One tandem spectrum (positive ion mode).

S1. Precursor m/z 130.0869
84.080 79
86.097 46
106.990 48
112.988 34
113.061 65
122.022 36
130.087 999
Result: Composition C6H12NO2+; not identified further. Confidence 0.95. Retention 3.0 min.
Peak assignments: 84.080 C5H10N+; 86.097 C5H12N+; 113.061 C6H9O2+; 130.087 C6H12NO2+ (precursor)

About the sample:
MS platform: maXis
Method: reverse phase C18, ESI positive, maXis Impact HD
Run type: blank
Study: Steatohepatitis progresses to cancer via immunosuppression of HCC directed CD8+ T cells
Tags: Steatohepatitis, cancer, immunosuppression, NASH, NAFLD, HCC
